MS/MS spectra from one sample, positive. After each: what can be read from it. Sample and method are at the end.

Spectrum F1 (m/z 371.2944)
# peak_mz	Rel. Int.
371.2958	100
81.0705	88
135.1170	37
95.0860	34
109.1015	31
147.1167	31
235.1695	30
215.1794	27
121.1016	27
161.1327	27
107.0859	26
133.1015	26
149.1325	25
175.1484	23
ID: Ion formula C25H39O2+; adduct and structure open. Likely class: Steroids and steroid derivatives. tR 5.6 min.
Peak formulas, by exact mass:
  81.0705 C6H9+
  95.0860 C7H11+
  107.0859 C8H11+
  109.1015 C8H13+
  121.1016 C9H13+
  133.1015 C10H13+
  135.1170 C10H15+
  147.1167 C11H15+
  149.1325 C11H17+
  161.1327 C12H17+
  175.1484 C13H19+
  215.1794 C16H23+
  235.1695 C15H23O2+
  371.2958 C25H39O2+ (precursor)

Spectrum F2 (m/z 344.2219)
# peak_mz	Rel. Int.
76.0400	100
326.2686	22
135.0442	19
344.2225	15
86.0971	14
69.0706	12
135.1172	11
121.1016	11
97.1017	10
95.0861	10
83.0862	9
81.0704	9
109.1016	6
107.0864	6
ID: Likely formula C21H29NO3 ([M+H]+, ion C21H30NO3+). Likely class: Benzodioxoles. tR 5.6 min.
Ranked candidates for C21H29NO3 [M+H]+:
  Piperolein B, O=C(CCCCCCC=Cc1ccc2c(c1)OCO2)N1CCCCC1: 0.30
  CC(CCCCC=Cc1ccc2c(c1)OCO2)C(=O)N1CCCCC1 (in silico): 0.03
  not listed: 0.67
Peak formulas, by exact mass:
  69.0706 C5H9+
  76.0400 C2H6NO2+
  81.0704 C6H9+
  83.0862 C6H11+
  86.0971 C5H12N+
  95.0861 C7H11+
  97.1017 C7H13+
  107.0864 C8H11+
  109.1016 C8H13+
  121.1016 C9H13+
  135.0442 C8H7O2+
  135.1172 C10H15+
  344.2225 C21H30NO3+ (precursor)

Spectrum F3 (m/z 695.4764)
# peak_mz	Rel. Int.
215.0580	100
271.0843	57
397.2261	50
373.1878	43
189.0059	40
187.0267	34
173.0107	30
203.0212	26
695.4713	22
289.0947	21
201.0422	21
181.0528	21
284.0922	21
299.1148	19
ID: No annotation. tR 5.9 min.

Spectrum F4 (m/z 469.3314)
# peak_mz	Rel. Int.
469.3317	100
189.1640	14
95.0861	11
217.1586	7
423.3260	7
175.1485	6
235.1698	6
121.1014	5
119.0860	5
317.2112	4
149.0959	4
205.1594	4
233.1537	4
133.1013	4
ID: Ion formula C30H45O4+; adduct and structure open. Likely class: Prenol lipids. tR 5.8 min.
Peak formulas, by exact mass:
  95.0861 C7H11+
  119.0860 C9H11+
  121.1014 C9H13+
  133.1013 C10H13+
  149.0959 C10H13O+
  175.1485 C13H19+
  189.1640 C14H21+
  205.1594 C14H21O+
  217.1586 C15H21O+
  233.1537 C15H21O2+
  235.1698 C15H23O2+
  317.2112 C20H29O3+
  423.3260 C29H43O2+ loss of CH2O2
  469.3317 C30H45O4+ (precursor)

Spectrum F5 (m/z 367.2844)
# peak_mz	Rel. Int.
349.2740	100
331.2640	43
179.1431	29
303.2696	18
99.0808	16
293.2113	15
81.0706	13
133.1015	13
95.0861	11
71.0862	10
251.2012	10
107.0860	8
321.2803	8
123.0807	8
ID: Likely formula C22H38O4 ([M+H]+, ion C22H39O4+). tR 5.3 min.
Peak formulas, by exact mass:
  71.0862 C5H11+
  81.0706 C6H9+
  95.0861 C7H11+
  99.0808 C6H11O+
  107.0860 C8H11+
  123.0807 C8H11O+
  133.1015 C10H13+
  179.1431 C12H19O+
  251.2012 C16H27O2+
  293.2113 C18H29O3+ loss of C4H10O
  303.2696 C21H35O+ loss of CH2O2 + H2O
  321.2803 C21H37O2+ loss of CH2O2
  331.2640 C22H35O2+ loss of 2 H2O
  349.2740 C22H37O3+ loss of H2O

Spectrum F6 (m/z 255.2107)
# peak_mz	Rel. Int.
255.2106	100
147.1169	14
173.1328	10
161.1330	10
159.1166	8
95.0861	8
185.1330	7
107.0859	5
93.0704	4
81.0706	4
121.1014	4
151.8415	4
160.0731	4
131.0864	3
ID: Ion formula C19H27+; adduct and structure open. Likely class: Steroids and steroid derivatives. May be an in-source fragment. tR 5.7 min.
Peak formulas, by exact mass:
  81.0706 C6H9+
  93.0704 C7H9+
  95.0861 C7H11+
  107.0859 C8H11+
  121.1014 C9H13+
  131.0864 C10H11+
  147.1169 C11H15+
  159.1166 C12H15+ loss of C7H12
  161.1330 C12H17+ loss of C7H10
  173.1328 C13H17+ loss of C6H10
  185.1330 C14H17+ loss of C5H10
  255.2106 C19H27+ (precursor)

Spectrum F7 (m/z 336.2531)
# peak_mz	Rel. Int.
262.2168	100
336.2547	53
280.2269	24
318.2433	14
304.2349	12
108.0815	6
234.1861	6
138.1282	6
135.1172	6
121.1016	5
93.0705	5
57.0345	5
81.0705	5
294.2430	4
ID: Ion formula C20H34NO3+; adduct and structure open. tR 5.4 min.
Peak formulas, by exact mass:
  57.0345 C3H5O+
  81.0705 C6H9+
  93.0705 C7H9+
  108.0815 C7H10N+
  121.1016 C9H13+
  135.1172 C10H15+
  138.1282 C9H16N+
  234.1861 C15H24NO+
  262.2168 C17H28NO+ loss of C3H6O2
  280.2269 C17H30NO2+ loss of C3H4O
  294.2430 C18H32NO2+ loss of C2H2O
  318.2433 C20H32NO2+ loss of H2O
  336.2547 C20H34NO3+ (precursor)

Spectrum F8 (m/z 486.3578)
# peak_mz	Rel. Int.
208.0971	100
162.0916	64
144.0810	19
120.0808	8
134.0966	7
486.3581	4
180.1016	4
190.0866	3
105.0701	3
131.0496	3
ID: Tentative composition C30H48NO4+. tR 5.7 min.
Peak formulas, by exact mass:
  120.0808 C8H10N+
  134.0966 C9H12N+
  144.0810 C10H10N+
  162.0916 C10H12NO+
  208.0971 C11H14NO3+
  486.3581 C30H48NO4+ (precursor)

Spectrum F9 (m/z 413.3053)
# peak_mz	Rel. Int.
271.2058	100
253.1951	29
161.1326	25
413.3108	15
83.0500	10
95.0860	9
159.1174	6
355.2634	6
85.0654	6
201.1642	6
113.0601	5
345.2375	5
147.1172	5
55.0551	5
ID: Ion formula C27H41O3+; adduct and structure open. tR 5.8 min.
Ranked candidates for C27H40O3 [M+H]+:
  C=C1CCC2(OC1)OC1CC3C4CC=C5CCCC(O)C5(C)C4CCC3(C)C1C2C: 0.07
  C=C1CCC2(OC1)OC1CC3C4CCC5CC(=O)CCC5(C)C4CCC3(C)C1C2C (in silico): 0.06
  C=C1CCC2(OC1)OC1CC3C4CC(=O)C5CCCCC5(C)C4CCC3(C)C1C2C: 0.03
  not listed: 0.84
Peak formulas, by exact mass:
  55.0551 C4H7+
  83.0500 C5H7O+
  85.0654 C5H9O+
  95.0860 C7H11+
  113.0601 C6H9O2+
  147.1172 C11H15+
  159.1174 C12H15+
  161.1326 C12H17+
  201.1642 C15H21+
  253.1951 C19H25+
  271.2058 C19H27O+
  355.2634 C24H35O2+ loss of C3H6O
  413.3108 C27H41O3+ (precursor)

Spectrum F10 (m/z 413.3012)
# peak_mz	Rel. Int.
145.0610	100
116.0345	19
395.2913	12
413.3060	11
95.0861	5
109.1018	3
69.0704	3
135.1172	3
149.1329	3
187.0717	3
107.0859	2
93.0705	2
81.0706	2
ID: Tentative composition C22H41N2O5+. Another ion of the same compound would help confirm this. tR 5.3 min.
Peak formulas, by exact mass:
  95.0861 C7H11+
  116.0345 C4H6NO3+
  145.0610 C5H9N2O3+
  395.2913 C22H39N2O4+ loss of H2O
  413.3060 C22H41N2O5+ (precursor)

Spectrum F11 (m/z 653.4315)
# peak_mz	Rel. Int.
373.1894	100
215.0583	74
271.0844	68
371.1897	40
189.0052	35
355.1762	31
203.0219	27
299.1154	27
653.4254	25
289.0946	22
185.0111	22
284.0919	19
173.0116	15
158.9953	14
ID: Unassigned. tR 6.0 min.

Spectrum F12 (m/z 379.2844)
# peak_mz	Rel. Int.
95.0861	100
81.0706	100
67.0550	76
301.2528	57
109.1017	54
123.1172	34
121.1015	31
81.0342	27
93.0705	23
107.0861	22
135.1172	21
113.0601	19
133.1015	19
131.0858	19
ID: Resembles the [M+H]+ spectrum of MG 18:3 (m/z 353.2686); the precursor differs by +C2H2. That gives C23H38O4 ([M+H]+). Probably C2H2 more (two carbons and a double bond); the site is not known. The scaffold is a hypothesis. tR 5.4 min.
Peak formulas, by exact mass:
  67.0550 C5H7+
  81.0706 C6H9+
  93.0705 C7H9+
  95.0861 C7H11+
  107.0861 C8H11+
  109.1017 C8H13+
  121.1015 C9H13+
  123.1172 C9H15+
  131.0858 C10H11+
  133.1015 C10H13+
  135.1172 C10H15+

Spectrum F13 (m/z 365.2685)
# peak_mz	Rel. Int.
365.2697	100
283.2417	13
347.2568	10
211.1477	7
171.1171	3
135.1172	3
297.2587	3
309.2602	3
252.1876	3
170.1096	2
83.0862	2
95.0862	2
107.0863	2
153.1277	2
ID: Ion formula C22H37O4+; adduct and structure open. tR 5.4 min.
Ranked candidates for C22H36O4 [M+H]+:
  CC(C)C1CCC2C3CCC4(O)CC(O)CCC4(C(=O)O)C3CCC12C: 0.08
  Bis-nor-chenodeoxycholic-acid, CC(C(=O)O)C1CCC2C3C(O)CC4CC(O)CCC4(C)C3CCC12C: 0.06
  Dinordeoxycholic acid, CC(C(=O)O)C1CCC2C3CCC4CC(O)CCC4(C)C3CC(O)C12C: 0.03
  not listed: 0.83
Peak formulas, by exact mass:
  83.0862 C6H11+
  95.0862 C7H11+
  107.0863 C8H11+
  135.1172 C10H15+
  153.1277 C10H17O+
  170.1096 C13H14+•
  171.1171 C13H15+
  252.1876 C19H24+•
  283.2417 C21H31+ loss of CH6O4
  365.2697 C22H37O4+ (precursor)

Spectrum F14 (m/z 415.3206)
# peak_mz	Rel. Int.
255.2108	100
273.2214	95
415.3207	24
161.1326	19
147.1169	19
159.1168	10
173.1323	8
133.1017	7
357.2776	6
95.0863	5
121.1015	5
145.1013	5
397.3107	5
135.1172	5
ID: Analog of Tigogenin (CC1CCC2(OC1)OC1CC3C4CCC5CC(O)CCC5(C)C4CCC3(C)C1C2C); mass difference -2.0157, -H2. Likely C27H42O3, observed as [M+H]+. Reads as two fewer hydrogens (one more ring or double bond). The formula is firmer than the structure. tR 5.7 min.
Peak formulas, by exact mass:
  95.0863 C7H11+
  121.1015 C9H13+
  133.1017 C10H13+
  135.1172 C10H15+
  145.1013 C11H13+
  147.1169 C11H15+
  159.1168 C12H15+
  161.1326 C12H17+
  173.1323 C13H17+
  255.2108 C19H27+
  273.2214 C19H29O+
  415.3207 C27H43O3+ (precursor)

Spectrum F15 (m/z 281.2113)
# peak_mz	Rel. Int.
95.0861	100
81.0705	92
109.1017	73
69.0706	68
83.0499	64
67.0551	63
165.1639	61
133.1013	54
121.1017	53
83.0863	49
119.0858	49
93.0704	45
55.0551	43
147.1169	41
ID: Ion formula C17H29O3+; adduct and structure open. tR 5.5 min.
Peak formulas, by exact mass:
  55.0551 C4H7+
  67.0551 C5H7+
  69.0706 C5H9+
  81.0705 C6H9+
  83.0499 C5H7O+
  83.0863 C6H11+
  93.0704 C7H9+
  95.0861 C7H11+
  109.1017 C8H13+
  119.0858 C9H11+
  121.1017 C9H13+
  133.1013 C10H13+
  147.1169 C11H15+
  165.1639 C12H21+

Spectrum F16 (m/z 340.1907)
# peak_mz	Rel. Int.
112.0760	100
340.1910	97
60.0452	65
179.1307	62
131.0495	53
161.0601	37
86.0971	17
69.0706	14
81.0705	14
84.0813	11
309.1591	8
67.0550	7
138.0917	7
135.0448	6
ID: Ion formula C21H26NO3+; adduct and structure open. Likely class: Benzodioxoles. tR 5.3 min.
Peak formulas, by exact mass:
  60.0452 C2H6NO+
  67.0550 C5H7+
  69.0706 C5H9+
  81.0705 C6H9+
  84.0813 C5H10N+
  86.0971 C5H12N+
  112.0760 C6H10NO+
  131.0495 C9H7O+
  135.0448 C8H7O2+
  138.0917 C8H12NO+
  161.0601 C10H9O2+
  179.1307 C11H17NO+•
  340.1910 C21H26NO3+ (precursor)

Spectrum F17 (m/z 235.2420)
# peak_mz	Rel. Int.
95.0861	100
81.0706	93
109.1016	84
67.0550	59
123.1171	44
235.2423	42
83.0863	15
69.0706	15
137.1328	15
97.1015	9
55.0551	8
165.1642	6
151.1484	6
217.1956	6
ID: Ion formula C17H31+; adduct and structure open. tR 6.0 min.
Ranked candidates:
  heptadeca-8,10-dien-7-ol, CCCCCCC=CC=CC(O)CCCCCC as [M+H-H2O]+: 0.14
  heptadeca-9,11-dien-8-ol, CCCCCC=CC=CC(O)CCCCCCC as [M+H-H2O]+: 0.14
  heptadeca-7,9-dien-6-ol, CCCCCCCC=CC=CC(O)CCCCC as [M+H-H2O]+: 0.13
  3Z,6Z,9Z-Heptadecatriene, CCC=CCC=CCC=CCCCCCCC as [M+H]+: 0.08
  not listed: 0.51
Peak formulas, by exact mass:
  55.0551 C4H7+
  67.0550 C5H7+
  69.0706 C5H9+
  81.0706 C6H9+
  83.0863 C6H11+
  95.0861 C7H11+
  97.1015 C7H13+
  109.1016 C8H13+
  123.1171 C9H15+
  137.1328 C10H17+ loss of C7H14
  151.1484 C11H19+ loss of C6H12
  165.1642 C12H21+ loss of C5H10
  235.2423 C17H31+ (precursor)

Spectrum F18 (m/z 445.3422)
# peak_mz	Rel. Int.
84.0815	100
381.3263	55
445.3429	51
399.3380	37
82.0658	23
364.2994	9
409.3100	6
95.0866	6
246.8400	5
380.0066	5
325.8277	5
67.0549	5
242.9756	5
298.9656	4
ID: Ion formula C27H45N2O3+; adduct and structure open. tR 5.3 min.
Peak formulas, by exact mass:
  67.0549 C5H7+
  82.0658 C5H8N+
  84.0815 C5H10N+
  95.0866 C7H11+
  364.2994 C26H38N+ loss of CH7NO3
  381.3263 C26H41N2+ loss of CH2O2 + H2O
  399.3380 C26H43N2O+ loss of CH2O2
  445.3429 C27H45N2O3+ (precursor)

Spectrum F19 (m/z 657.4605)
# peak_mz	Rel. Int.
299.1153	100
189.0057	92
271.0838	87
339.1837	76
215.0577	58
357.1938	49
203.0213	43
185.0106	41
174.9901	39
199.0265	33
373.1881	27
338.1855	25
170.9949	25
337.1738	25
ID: Unknown. tR 5.8 min.

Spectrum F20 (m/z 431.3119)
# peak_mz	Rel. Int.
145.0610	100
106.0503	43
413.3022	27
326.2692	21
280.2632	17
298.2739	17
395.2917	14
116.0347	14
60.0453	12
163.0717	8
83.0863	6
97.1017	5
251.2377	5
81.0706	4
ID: Likely formula C22H42N2O6 ([M+H]+, ion C22H43N2O6+). Likely class: Carboxylic acids and derivatives. tR 5.3 min.
Ranked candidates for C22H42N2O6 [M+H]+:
  N-3-hydroxy-13-methyl-hexadecanoyl glycyl-serine, CC(C)CCCCCCCCCCCC(O)CC(=O)NCC(=O)NC(CO)C(=O)O: 0.30
  CCCCCCCCCCCCCCC(O)CC(=O)NCC(=O)NC(CO)C(=O)O (in silico): 0.03
  CCCC(C)CCCCCCCCCC(O)CC(=O)NCC(=O)NC(CO)C(=O)O: 0.03
  not listed: 0.64
Peak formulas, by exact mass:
  60.0453 C2H6NO+
  81.0706 C6H9+
  83.0863 C6H11+
  97.1017 C7H13+
  106.0503 C3H8NO3+
  116.0347 C4H6NO3+
  145.0610 C5H9N2O3+
  163.0717 C5H11N2O4+
  251.2377 C17H31O+
  280.2632 C18H34NO+
  298.2739 C18H36NO2+
  326.2692 C19H36NO3+
  395.2917 C22H39N2O4+ loss of 2 H2O
  413.3022 C22H41N2O5+ loss of H2O

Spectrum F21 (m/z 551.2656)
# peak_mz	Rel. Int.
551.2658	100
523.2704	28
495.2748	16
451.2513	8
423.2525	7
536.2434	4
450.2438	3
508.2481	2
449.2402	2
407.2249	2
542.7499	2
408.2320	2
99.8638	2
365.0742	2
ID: Unassigned. tR 6.0 min.

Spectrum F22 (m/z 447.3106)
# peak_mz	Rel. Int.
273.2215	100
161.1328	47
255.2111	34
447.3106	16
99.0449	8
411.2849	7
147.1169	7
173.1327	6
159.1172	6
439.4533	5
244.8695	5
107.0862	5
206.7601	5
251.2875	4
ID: Likely formula C27H42O5 ([M+H]+, ion C27H43O5+). tR 5.4 min.
Ranked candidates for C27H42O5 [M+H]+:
  CC1COC2(OC3CC4C5CCC6CC(O)CCC6(C)C5CCC4(C)C3C2C)C(O)C1=O: 0.30
  CC1C2C(CC3C4CCC5CC(O)CCC5(C)C4CCC32C)OC12CCC(C(=O)O)CO2 (in silico): 0.04
  not listed: 0.66
Peak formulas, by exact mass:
  99.0449 C5H7O2+
  107.0862 C8H11+
  147.1169 C11H15+
  159.1172 C12H15+
  161.1328 C12H17+
  173.1327 C13H17+
  255.2111 C19H27+
  273.2215 C19H29O+
  447.3106 C27H43O5+ (precursor)

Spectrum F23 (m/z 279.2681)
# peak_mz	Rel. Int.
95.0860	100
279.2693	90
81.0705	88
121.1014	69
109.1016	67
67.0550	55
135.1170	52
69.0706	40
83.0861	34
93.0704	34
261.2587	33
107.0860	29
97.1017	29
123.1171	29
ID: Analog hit: FA 18:1 | [M+H-H2O]+ | delta +14.0157 | +CH2. Ion formula C19H35O+. Likely change: one more CH2 (methylated form or homolog). tR 5.8 min.
Peak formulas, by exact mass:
  67.0550 C5H7+
  69.0706 C5H9+
  81.0705 C6H9+
  83.0861 C6H11+
  93.0704 C7H9+
  95.0860 C7H11+
  97.1017 C7H13+
  107.0860 C8H11+
  109.1016 C8H13+
  121.1014 C9H13+
  123.1171 C9H15+
  135.1170 C10H15+
  261.2587 C19H33+ loss of H2O
  279.2693 C19H35O+ (precursor)

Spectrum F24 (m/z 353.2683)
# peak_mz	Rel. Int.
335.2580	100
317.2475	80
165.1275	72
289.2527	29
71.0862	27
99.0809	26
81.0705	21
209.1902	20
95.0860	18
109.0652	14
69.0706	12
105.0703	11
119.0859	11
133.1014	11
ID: Likely formula C21H36O4 ([M+H]+, ion C21H37O4+). tR 5.6 min.
Peak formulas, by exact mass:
  69.0706 C5H9+
  71.0862 C5H11+
  81.0705 C6H9+
  95.0860 C7H11+
  99.0809 C6H11O+
  105.0703 C8H9+
  109.0652 C7H9O+
  119.0859 C9H11+
  133.1014 C10H13+
  165.1275 C11H17O+
  209.1902 C14H25O+
  289.2527 C20H33O+ loss of CH2O2 + H2O
  317.2475 C21H33O2+ loss of 2 H2O
  335.2580 C21H35O3+ loss of H2O

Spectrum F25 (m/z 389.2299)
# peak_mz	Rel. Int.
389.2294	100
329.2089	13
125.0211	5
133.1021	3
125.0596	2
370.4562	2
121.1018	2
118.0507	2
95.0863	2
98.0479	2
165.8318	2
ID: Ion formula C21H34NaO5+; adduct and structure open. tR 5.5 min.
Peak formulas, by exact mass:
  95.0863 C7H11+
  121.1018 C9H13+
  125.0211 C4H6NaO3+
  125.0596 C7H9O2+
  133.1021 C10H13+
  329.2089 C19H30NaO3+ loss of C2H4O2
  389.2294 C21H34NaO5+ (precursor)

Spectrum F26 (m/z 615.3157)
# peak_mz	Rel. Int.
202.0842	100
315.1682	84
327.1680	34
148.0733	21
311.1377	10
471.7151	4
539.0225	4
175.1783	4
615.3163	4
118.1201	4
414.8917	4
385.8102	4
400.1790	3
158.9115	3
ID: Likely formula C33H44N4O6 ([M+Na]+, ion C33H44N4NaO6+). Likely class: Tetrapyrroles and derivatives. tR 5.5 min.
Ranked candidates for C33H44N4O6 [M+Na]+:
  C=CC1=C(C)C(Cc2[nH]c(CC3=C(CCC(=O)O)C(C)C(=CC4NC(=O)C(C)C4CC)N3)c(CCC(=O)O)c2C)NC1=O: 0.14
  not listed: 0.86
Peak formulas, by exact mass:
  148.0733 C7H11NNaO+
  202.0842 C10H13NNaO2+
  311.1377 C16H20N2NaO3+
  615.3163 C33H44N4NaO6+ (precursor)

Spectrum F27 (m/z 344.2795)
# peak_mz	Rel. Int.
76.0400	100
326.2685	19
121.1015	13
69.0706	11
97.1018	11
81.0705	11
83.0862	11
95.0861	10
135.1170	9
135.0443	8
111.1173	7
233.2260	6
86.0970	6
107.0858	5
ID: Ion formula C19H38NO4+; adduct and structure open. Likely class: Carboxylic acids and derivatives. tR 5.6 min.
Peak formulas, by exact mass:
  69.0706 C5H9+
  76.0400 C2H6NO2+
  81.0705 C6H9+
  83.0862 C6H11+
  86.0970 C5H12N+
  95.0861 C7H11+
  97.1018 C7H13+
  107.0858 C8H11+
  111.1173 C8H15+
  121.1015 C9H13+
  135.0443 C8H7O2+
  135.1170 C10H15+
  233.2260 C17H29+

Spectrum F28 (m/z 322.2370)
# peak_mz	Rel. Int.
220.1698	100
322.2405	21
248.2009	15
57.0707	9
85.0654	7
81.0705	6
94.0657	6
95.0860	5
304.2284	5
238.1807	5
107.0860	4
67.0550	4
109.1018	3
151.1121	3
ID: Ion formula C19H32NO3+; adduct and structure open. tR 5.3 min.
Peak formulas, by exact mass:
  57.0707 C4H9+
  81.0705 C6H9+
  85.0654 C5H9O+
  94.0657 C6H8N+
  95.0860 C7H11+
  220.1698 C14H22NO+
  238.1807 C14H24NO2+ loss of C5H8O
  248.2009 C16H26NO+ loss of C3H6O2
  304.2284 C19H30NO2+ loss of H2O
  322.2405 C19H32NO3+ (precursor)

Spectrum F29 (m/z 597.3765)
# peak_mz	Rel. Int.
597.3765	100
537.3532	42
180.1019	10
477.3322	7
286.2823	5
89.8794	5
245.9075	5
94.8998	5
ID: Unknown. tR 5.4 min.

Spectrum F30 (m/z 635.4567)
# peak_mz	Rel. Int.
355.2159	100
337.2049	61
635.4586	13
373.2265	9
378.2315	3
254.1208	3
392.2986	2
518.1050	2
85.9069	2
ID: No confident match or formula. tR 5.9 min.

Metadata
Source: Homo sapiens
Instrument: Q Exactive
Sample metadata: clinical group: rheumatoid arthritis; extract: methanol-water (1:1); treatment: anti-inflammatory diet; method: C18 reverse phase, ESI positive, Q Exactive; material: feces; time: visit T3
Title: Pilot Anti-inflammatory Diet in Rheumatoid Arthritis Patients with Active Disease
